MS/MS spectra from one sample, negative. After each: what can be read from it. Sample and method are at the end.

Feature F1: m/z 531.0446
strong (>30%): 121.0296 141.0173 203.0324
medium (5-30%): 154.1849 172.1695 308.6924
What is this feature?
Unknown. RT 1524 s. Energy setting: 30.

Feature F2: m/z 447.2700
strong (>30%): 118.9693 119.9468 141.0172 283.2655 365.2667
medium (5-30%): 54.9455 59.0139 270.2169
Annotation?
Unassigned. RT 1530 s. Energy setting: 30.

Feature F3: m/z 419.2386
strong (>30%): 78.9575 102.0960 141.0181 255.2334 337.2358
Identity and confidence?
Unassigned. RT 1521 s. Energy setting: 30.

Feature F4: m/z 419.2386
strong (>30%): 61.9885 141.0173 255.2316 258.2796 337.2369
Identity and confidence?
No confident match or formula. RT 1532 s. Energy setting: 30.

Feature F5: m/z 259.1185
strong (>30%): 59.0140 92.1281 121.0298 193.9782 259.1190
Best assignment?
The ion is C12H19O6-. RT 1530 s. Energy setting: 30.
Annotated peaks: 59.0140 C2H3O2-; 121.0298 C7H5O2-; 259.1190 precursor

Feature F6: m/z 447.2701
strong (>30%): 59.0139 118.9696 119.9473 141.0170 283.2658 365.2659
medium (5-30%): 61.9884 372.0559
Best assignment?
Unknown. RT 1524 s. Energy setting: 30.

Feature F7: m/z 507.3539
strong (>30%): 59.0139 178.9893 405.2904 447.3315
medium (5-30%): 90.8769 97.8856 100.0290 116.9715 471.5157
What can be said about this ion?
Unassigned. RT 1523 s. Energy setting: 30.

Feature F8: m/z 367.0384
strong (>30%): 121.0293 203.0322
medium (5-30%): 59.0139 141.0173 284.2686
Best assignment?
Unassigned. RT 1526 s. Energy setting: 30.

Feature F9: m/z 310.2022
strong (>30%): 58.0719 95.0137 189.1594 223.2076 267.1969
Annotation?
The ion is C17H28NO4-. RT 1532 s. Energy setting: 30.
Chance of each structure for C17H29NO4 [M-H]-: 0.05 CCCCCCCCCC(C)C(=O)C12OC1C(C)(O)NC2=O; 0.05 CCCCCCCCCCCC(=O)C12OC1C(C)(O)NC2=O; 0.90 other
Annotated peaks: 95.0137 C5H3O2-; 223.2076 C15H27O- (C2HNO3 lost); 267.1969 C16H27O3- (HNCO lost)

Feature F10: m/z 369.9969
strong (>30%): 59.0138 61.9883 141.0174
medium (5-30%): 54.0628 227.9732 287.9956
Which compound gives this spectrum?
No annotation. RT 1533 s. Energy setting: 30.

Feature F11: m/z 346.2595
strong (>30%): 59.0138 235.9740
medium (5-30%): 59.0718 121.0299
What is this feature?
The ion is C18H36NO5-. RT 1528 s. Energy setting: 30.
Chance of each structure for C16H33NO3 [M+CH3COO]-: 0.28 Lauryl diethanolamide, CCCCCCCCCCCC(=O)N(CCO)CCO; 0.04 N-[2-(2-hydroxyethoxy)ethyl]dodecanamide, CCCCCCCCCCCC(=O)NCCOCCO; 0.68 other
Annotated peaks: 59.0138 C2H3O2-; 121.0299 C7H5O2-

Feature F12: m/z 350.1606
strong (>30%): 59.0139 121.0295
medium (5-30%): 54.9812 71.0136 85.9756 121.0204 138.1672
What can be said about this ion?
The ion is C18H24NO6-. RT 1524 s. Energy setting: 30.
Annotated peaks: 59.0139 C2H3O2-; 71.0136 C3H3O2-; 121.0295 C7H5O2-

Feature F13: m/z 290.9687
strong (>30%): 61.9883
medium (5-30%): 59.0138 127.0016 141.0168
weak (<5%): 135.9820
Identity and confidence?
Unknown. RT 1525 s. Energy setting: 30.

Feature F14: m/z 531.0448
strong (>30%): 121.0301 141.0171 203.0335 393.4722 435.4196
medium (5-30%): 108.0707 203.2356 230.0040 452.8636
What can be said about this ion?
Unassigned. RT 1529 s. Energy setting: 30.

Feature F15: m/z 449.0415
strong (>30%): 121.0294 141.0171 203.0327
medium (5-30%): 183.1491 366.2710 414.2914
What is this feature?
No confident match or formula. RT 1521 s. Energy setting: 30.

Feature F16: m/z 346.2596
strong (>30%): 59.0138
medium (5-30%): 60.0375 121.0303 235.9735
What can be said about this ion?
The ion is C18H36NO5-. RT 1522 s. Energy setting: 30.
Chance of each structure for C16H33NO3 [M+CH3COO]-: 0.28 Lauryl diethanolamide, CCCCCCCCCCCC(=O)N(CCO)CCO; 0.04 N-[2-(2-hydroxyethoxy)ethyl]dodecanamide, CCCCCCCCCCCC(=O)NCCOCCO; 0.68 other
Annotated peaks: 59.0138 C2H3O2-; 121.0303 C7H5O2-

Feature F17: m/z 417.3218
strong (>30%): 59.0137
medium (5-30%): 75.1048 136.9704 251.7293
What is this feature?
The ion is C23H45O6-. RT 1529 s. Energy setting: 30.
Annotated peaks: 59.0137 C2H3O2-

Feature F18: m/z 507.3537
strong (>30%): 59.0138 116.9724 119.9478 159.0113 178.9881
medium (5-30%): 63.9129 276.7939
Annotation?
No annotation. RT 1529 s. Energy setting: 30.

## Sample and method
Source: Caenorhabditis elegans
Acquired on: Thermo Orbitrap ID-X Tribrid
Study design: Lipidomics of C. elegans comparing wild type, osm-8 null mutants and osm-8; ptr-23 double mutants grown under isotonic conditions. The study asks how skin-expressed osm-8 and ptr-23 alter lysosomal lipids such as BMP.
Time: day 1 adult
Genotype: osm-8(dr170) mutant
Method: negative mode lipidomics, C18
Medium: NGM plates with OP50, 51 mM NaCl
Material: whole worms (day 1 adults)
Data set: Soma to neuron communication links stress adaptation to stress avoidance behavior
